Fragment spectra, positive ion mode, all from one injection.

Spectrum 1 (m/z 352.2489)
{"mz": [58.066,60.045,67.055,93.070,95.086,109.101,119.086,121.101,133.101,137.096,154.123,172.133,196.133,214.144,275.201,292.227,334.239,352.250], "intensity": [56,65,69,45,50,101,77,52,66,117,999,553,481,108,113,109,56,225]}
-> Tentative composition C20H34NO4+. Another ion of the same compound would help confirm this. Confidence 0.58. RT 11.0 min.
Peak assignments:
58.066 C3H8N+
60.045 C2H6NO+
67.055 C5H7+
93.070 C7H9+
95.086 C7H11+
109.101 C8H13+
119.086 C9H11+
121.101 C9H13+
133.101 C10H13+
137.096 C9H13O+
154.123 C9H16NO+
172.133 C9H18NO2+
196.133 C11H18NO2+
214.144 C11H20NO3+
275.201 C18H27O2+
292.227 C18H30NO2+
334.239 C20H32NO3+
352.250 C20H34NO4+ precursor

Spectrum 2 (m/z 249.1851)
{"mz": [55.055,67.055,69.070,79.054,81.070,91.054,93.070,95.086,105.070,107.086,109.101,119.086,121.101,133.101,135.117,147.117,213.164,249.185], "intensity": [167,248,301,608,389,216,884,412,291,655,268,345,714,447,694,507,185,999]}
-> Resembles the [M+H-H2O]+ spectrum of FA 18:3;O (m/z 277.2162); the precursor differs by -C2H4. (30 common, 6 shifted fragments) Ion formula C16H25O2+. The link is tentative. RT 11.1 min.
Peak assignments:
55.055 C4H7+
67.055 C5H7+
69.070 C5H9+
79.054 C6H7+
81.070 C6H9+
91.054 C7H7+
93.070 C7H9+
95.086 C7H11+
105.070 C8H9+
107.086 C8H11+
109.101 C8H13+
119.086 C9H11+
121.101 C9H13+
133.101 C10H13+
135.117 C10H15+
147.117 C11H15+
213.164 C16H21+
249.185 C16H25O2+ precursor

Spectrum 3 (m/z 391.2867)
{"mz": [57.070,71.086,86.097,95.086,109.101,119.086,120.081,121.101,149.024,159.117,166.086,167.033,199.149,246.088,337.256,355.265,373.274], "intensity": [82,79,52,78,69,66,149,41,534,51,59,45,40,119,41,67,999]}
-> Level 3: C24H38O4 | [M+H]+ | CC(CCC(=O)O)C1CCC2C3CC(=O)C4CC(O)CCC4(C)C3CCC12C or isomer. Class: Steroids and steroid derivatives. RT 11.1 min.
Peak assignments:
95.086 C7H11+
109.101 C8H13+
119.086 C9H11+
121.101 C9H13+
159.117 C12H15+
199.149 C15H19+
355.265 C24H35O2+
373.274 C24H37O3+

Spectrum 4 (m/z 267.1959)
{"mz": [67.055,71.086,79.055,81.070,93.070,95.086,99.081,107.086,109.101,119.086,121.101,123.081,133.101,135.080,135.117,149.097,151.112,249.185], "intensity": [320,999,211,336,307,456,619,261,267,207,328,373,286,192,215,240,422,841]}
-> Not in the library, but it fragments like FA 18:2;O offset by -30.0470 = -C2H6. 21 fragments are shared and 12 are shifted. Likely C16H26O3, observed as [M+H]+. Treat the relationship as a lead only. RT 11.5 min.
Peak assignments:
67.055 C5H7+
71.086 C5H11+
79.055 C6H7+
81.070 C6H9+
93.070 C7H9+
95.086 C7H11+
99.081 C6H11O+
107.086 C8H11+
109.101 C8H13+
119.086 C9H11+
121.101 C9H13+
123.081 C8H11O+
133.101 C10H13+
135.080 C9H11O+
135.117 C10H15+
151.112 C10H15O+
249.185 C16H25O2+

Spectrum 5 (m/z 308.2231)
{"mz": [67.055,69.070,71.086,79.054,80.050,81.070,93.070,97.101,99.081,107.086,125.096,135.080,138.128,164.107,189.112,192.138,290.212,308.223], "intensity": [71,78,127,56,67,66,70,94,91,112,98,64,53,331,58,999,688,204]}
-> Likely formula C18H29NO3 ([M+H]+, ion C18H30NO3+). Confidence 0.93. RT 11.6 min.
Peak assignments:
67.055 C5H7+
69.070 C5H9+
71.086 C5H11+
79.054 C6H7+
80.050 C5H6N+
81.070 C6H9+
93.070 C7H9+
97.101 C7H13+
99.081 C6H11O+
107.086 C8H11+
125.096 C8H13O+
135.080 C9H11O+
138.128 C9H16N+
164.107 C10H14NO+
192.138 C12H18NO+
290.212 C18H28NO2+
308.223 C18H30NO3+ precursor

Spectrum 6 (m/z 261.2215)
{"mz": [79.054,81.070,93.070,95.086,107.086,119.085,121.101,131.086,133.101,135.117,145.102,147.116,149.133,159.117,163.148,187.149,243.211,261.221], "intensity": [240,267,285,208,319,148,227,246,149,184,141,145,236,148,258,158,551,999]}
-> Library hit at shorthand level: FA 18:3 | C18H30O2 | [M+H-H2O]+. The chain is known only by its carbons and double bonds. (fatty acid). RT 11.8 min.
Peak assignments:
79.054 C6H7+
81.070 C6H9+
93.070 C7H9+
95.086 C7H11+
107.086 C8H11+
119.085 C9H11+
121.101 C9H13+
131.086 C10H11+
133.101 C10H13+
135.117 C10H15+
145.102 C11H13+
147.116 C11H15+
149.133 C11H17+
159.117 C12H15+
163.148 C12H19+
187.149 C14H19+
243.211 C18H27+
261.221 C18H29O+ precursor

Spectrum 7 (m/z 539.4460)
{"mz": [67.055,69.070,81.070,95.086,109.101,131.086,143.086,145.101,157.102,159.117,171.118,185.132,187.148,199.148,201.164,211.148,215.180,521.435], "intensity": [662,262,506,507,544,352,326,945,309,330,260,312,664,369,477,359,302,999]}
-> Tentative composition C36H59O3+. Confidence 0.78. RT 11.8 min.
Peak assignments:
67.055 C5H7+
69.070 C5H9+
81.070 C6H9+
95.086 C7H11+
109.101 C8H13+
131.086 C10H11+
143.086 C11H11+
145.101 C11H13+
157.102 C12H13+
159.117 C12H15+
171.118 C13H15+
185.132 C14H17+
187.148 C14H19+
199.148 C15H19+
201.164 C15H21+
211.148 C16H19+
215.180 C16H23+
521.435 C36H57O2+

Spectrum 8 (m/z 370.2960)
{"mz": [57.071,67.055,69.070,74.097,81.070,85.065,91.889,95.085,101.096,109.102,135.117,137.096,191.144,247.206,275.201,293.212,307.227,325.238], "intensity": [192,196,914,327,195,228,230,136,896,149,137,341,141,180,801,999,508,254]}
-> Tentative composition C21H40NO4+. Confidence 0.81. RT 11.8 min.
Peak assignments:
57.071 C4H9+
67.055 C5H7+
69.070 C5H9+
74.097 C4H12N+
81.070 C6H9+
85.065 C5H9O+
95.085 C7H11+
101.096 C6H13O+
109.102 C8H13+
135.117 C10H15+
137.096 C9H13O+
191.144 C13H19O+
275.201 C18H27O2+
293.212 C18H29O3+
307.227 C19H31O3+
325.238 C19H33O4+

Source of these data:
Source: Bacteroides thetaiotaomicron
MS platform: Q Exactive
Study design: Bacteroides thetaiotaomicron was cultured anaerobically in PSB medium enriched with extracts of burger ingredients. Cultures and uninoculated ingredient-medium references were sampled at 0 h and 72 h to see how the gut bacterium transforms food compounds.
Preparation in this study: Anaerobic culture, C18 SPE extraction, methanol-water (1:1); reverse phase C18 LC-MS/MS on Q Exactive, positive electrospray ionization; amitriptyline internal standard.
This injection: medium: PSB; time: 72 h; extract: C18 SPE, methanol-water (1:1); method: C18 reverse phase, positive mode, Q Exactive; strain: VPI-5482; treatment: Tomato extract
Dataset: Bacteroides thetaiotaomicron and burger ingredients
